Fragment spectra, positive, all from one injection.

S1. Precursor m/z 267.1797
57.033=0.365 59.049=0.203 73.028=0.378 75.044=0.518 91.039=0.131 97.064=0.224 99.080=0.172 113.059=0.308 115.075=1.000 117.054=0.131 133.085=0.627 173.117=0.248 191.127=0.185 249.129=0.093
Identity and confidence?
C12H27O6+; most likely C12H26O6 as [M+H]+. No structure assigned. Observed at 3.1 min.
Peak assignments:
- 191.127: C9H19O4+ (loss of C3H8O2)
- 173.117: C9H17O3+ (loss of C3H10O3)
- 133.085: C6H13O3+
- 117.054: C5H9O3+
- 115.075: C6H11O2+
- 113.059: C6H9O2+
- 99.080: C6H11O+
- 97.064: C6H9O+
- 91.039: C3H7O3+
- 75.044: C3H7O2+
- 73.028: C3H5O2+
- 59.049: C3H7O+
- 57.033: C3H5O+
Ranked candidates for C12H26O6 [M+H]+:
- 1-[2,3-bis(2-hydroxypropoxy)propoxy]propan-2-ol, CC(O)COCC(COCC(C)O)OCC(C)O: 17%
- CC(O)COCC(O)COCC(C)OCC(C)O (in silico): 7%
- 3-[2,3-bis(3-hydroxypropoxy)propoxy]propan-1-ol, OCCCOCC(COCCCO)OCCCO: 4%
- 2-[2,3-bis(2-hydroxypropoxy)propoxy]propan-1-ol, CC(O)COCC(COC(C)CO)OCC(C)O: 4%
- other: 68%

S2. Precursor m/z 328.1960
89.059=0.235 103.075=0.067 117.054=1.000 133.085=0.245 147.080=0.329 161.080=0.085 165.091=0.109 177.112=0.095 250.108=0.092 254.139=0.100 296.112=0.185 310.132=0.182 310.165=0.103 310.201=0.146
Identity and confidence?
Composition C13H30NO8+; not identified further. This ion alone may not settle the call. Observed at 3.4 min.
Peak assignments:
- 177.112: C8H17O4+
- 165.091: C10H13O2+
- 161.080: C7H13O4+
- 147.080: C10H11O+
- 133.085: C6H13O3+
- 117.054: C5H9O3+
- 103.075: C5H11O2+
- 89.059: C4H9O2+

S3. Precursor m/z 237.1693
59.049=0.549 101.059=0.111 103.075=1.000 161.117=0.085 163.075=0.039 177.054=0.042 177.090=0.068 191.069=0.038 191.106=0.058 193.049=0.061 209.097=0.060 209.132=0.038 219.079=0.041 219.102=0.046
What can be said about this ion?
C11H25O5+; most likely C11H24O5 as [M+H]+. No structure assigned. Likely class: Organooxygen compounds. Observed at 3.6 min.
Peak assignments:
- 161.117: C8H17O3+ (loss of C3H8O2)
- 103.075: C5H11O2+
- 101.059: C5H9O2+
- 59.049: C3H7O+

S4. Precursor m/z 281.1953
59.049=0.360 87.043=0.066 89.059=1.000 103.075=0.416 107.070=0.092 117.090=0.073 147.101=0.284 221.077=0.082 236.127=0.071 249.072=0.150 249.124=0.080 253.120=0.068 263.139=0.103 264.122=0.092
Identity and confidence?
C13H29O6+; most likely C13H28O6 as [M+H]+. No structure assigned. Likely class: Organooxygen compounds. Observed at 3.8 min.
Peak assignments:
- 147.101: C7H15O3+
- 117.090: C6H13O2+
- 107.070: C4H11O3+
- 103.075: C5H11O2+
- 89.059: C4H9O2+
- 87.043: C4H7O2+
- 59.049: C3H7O+

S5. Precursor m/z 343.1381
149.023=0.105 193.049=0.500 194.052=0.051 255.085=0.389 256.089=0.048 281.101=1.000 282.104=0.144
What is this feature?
C16H23O8+; most likely C16H22O8 as [M+H]+. No structure assigned. Likely class: Benzene and substituted derivatives. Observed at 4.6 min.
Peak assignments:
- 281.101: C14H17O6+ (loss of C2H6O2)
- 255.085: C12H15O6+ (loss of C4H8O2)
- 193.049: C10H9O4+
- 149.023: C8H5O3+
Ranked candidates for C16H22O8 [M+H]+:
- bis[2-(2-hydroxyethoxy)ethyl] benzene-1,3-dicarboxylate, O=C(OCCOCCO)c1cccc(C(=O)OCCOCCO)c1: 11%
- bis[2-(2-hydroxyethoxy)ethyl] benzene-1,4-dicarboxylate, O=C(OCCOCCO)c1ccc(C(=O)OCCOCCO)cc1: 10%
- other: 79%

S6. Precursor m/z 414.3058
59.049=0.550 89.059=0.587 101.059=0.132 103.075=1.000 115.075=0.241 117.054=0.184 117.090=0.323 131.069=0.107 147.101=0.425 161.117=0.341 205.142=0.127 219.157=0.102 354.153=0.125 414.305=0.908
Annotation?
C19H44NO8+; most likely C19H40O8 as [M+NH4]+. No structure assigned. Likely class: Organooxygen compounds. Observed at 5.3 min.
Peak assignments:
- 414.305: C19H44NO8+ (precursor)
- 205.142: C10H21O4+
- 161.117: C8H17O3+
- 147.101: C7H15O3+
- 131.069: C6H11O3+
- 117.090: C6H13O2+
- 117.054: C5H9O3+
- 115.075: C6H11O2+
- 103.075: C5H11O2+
- 101.059: C5H9O2+
- 89.059: C4H9O2+
- 59.049: C3H7O+
Ranked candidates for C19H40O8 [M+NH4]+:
- CC(CO)OCC(C)OCC(C)OCC(C)OCC(C)OCCOCCO (in silico): 8%
- CC(O)COC(C)COC(C)COC(C)COC(C)COCCOCCO (in silico): 3%
- other: 89%

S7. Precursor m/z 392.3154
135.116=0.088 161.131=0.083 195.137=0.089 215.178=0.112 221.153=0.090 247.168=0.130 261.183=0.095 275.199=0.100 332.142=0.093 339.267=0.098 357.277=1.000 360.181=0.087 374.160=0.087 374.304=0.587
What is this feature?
C24H42NO3+; most likely C24H41NO3 as [M+H]+. No structure assigned. Likely class: Steroids and steroid derivatives. Observed at 6.7 min.
Peak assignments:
- 374.304: C24H40NO2+ (loss of H2O)
- 357.277: C24H37O2+ (loss of H2O + NH3)
- 339.267: C24H35O+ (loss of 2 H2O + NH3)
- 275.199: C18H27O2+
- 261.183: C17H25O2+
- 247.168: C16H23O2+
- 221.153: C14H21O2+
- 215.178: C16H23+
- 195.137: C12H19O2+
- 161.131: C12H17+
- 135.116: C10H15+
Ranked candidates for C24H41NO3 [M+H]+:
- CC(CCC(=O)O)C1CCC2C3C(O)CC4CC(N)CCC4(C)C3CCC12C: 11%
- CC(CCC(=O)O)C1CCC2C3CCC4CC(N)CCC4(C)C3CC(O)C12C: 8%
- other: 81%

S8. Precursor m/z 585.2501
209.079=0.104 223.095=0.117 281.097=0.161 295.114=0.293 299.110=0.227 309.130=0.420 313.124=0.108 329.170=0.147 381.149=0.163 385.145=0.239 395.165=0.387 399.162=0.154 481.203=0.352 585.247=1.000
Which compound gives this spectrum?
C26H42NaO13+; most likely C26H42O13 as [M+Na]+. No structure assigned. Likely class: Carboxylic acids and derivatives. Observed at 8.5 min.
Peak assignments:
- 585.247: C26H42NaO13+ (precursor)
- 481.203: C22H34NaO10+
- 399.162: C19H27O9+
- 395.165: C18H28NaO8+
- 385.145: C16H26NaO9+
- 381.149: C17H26NaO8+
- 329.170: C18H26NaO4+
- 313.124: C13H22NaO7+
- 309.130: C14H22NaO6+
- 299.110: C12H20NaO7+
- 295.114: C13H20NaO6+
- 223.095: C12H15O4+

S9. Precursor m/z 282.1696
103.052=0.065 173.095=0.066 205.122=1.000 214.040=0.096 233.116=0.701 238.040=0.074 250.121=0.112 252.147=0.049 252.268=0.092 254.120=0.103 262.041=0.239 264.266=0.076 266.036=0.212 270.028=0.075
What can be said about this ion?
Composition C15H24NO4+; not identified further. Observed at 8.6 min.
Peak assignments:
- 233.116: C14H17O3+ (loss of CH7NO)
- 205.122: C13H17O2+ (loss of C2H7NO2)
- 173.095: C12H13O+

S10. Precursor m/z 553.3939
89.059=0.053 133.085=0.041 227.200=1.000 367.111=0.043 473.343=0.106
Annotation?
C28H57O10+; most likely C28H56O10 as [M+H]+. No structure assigned. Observed at 9.8 min.
Peak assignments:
- 227.200: C14H27O2+
- 133.085: C6H13O3+
- 89.059: C4H9O2+
Ranked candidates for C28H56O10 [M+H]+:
- CCCCCCCCCCCC(=O)OCCOCCOCCOCCOCCOCCOCCOCCO: 46%
- other: 54%

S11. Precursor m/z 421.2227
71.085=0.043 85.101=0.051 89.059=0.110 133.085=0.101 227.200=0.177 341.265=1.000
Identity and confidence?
C18H38NaO7S+; most likely C18H38O7S as [M+Na]+. No structure assigned. Likely class: Organic sulfuric acids and derivatives. Observed at 10.0 min.
Peak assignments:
- 341.265: C18H38NaO4+ (loss of SO3)
- 227.200: C14H27O2+
- 133.085: C6H13O3+
- 89.059: C4H9O2+
- 85.101: C6H13+
- 71.085: C5H11+
Ranked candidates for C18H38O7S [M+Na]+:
- 2-[2-(2-dodecoxyethoxy)ethoxy]ethyl hydrogen sulfate, CCCCCCCCCCCCOCCOCCOCCOS(=O)(=O)O: 28%
- other: 72%

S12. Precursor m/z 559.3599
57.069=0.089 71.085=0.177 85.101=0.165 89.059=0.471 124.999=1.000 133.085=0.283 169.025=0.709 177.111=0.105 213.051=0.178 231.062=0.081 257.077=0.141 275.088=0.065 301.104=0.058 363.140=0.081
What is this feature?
C26H56O10P+; most likely C26H55O10P as [M+H]+. No structure assigned. Likely class: Organic phosphoric acids and derivatives. Observed at 10.6 min.
Peak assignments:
- 363.140: C12H28O10P+
- 301.104: C10H22O8P+
- 275.088: C8H20O8P+
- 257.077: C8H18O7P+
- 231.062: C6H16O7P+
- 213.051: C6H14O6P+
- 177.111: C8H17O4+
- 169.025: C4H10O5P+
- 133.085: C6H13O3+
- 124.999: C2H6O4P+
- 89.059: C4H9O2+
- 85.101: C6H13+
- 71.085: C5H11+
- 57.069: C4H9+
Ranked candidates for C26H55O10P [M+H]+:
- CCCCCCCCCCCCCCOCCOCCOCCOCCOCCOCCOP(=O)(O)O: 49%
- other: 51%

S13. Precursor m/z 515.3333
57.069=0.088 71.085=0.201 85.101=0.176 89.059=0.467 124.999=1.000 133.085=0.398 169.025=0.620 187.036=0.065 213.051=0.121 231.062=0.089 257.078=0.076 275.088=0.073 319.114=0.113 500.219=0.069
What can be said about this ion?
C24H52O9P+; most likely C24H51O9P as [M+H]+. No structure assigned. Likely class: Organic phosphoric acids and derivatives. Observed at 10.8 min.
Peak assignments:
- 319.114: C10H24O9P+
- 275.088: C8H20O8P+
- 257.078: C8H18O7P+
- 231.062: C6H16O7P+
- 213.051: C6H14O6P+
- 187.036: C4H12O6P+
- 169.025: C4H10O5P+
- 133.085: C6H13O3+
- 124.999: C2H6O4P+
- 89.059: C4H9O2+
- 85.101: C6H13+
- 71.085: C5H11+
- 57.069: C4H9+
Ranked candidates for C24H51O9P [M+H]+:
- CCCCCCCCCCCCCCOCCOCCOCCOCCOCCOP(=O)(O)O (in silico): 22%
- other: 78%

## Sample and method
Source given for the study: environmental samples
Mass spectrometer: LTQ Orbitrap Elite
Material: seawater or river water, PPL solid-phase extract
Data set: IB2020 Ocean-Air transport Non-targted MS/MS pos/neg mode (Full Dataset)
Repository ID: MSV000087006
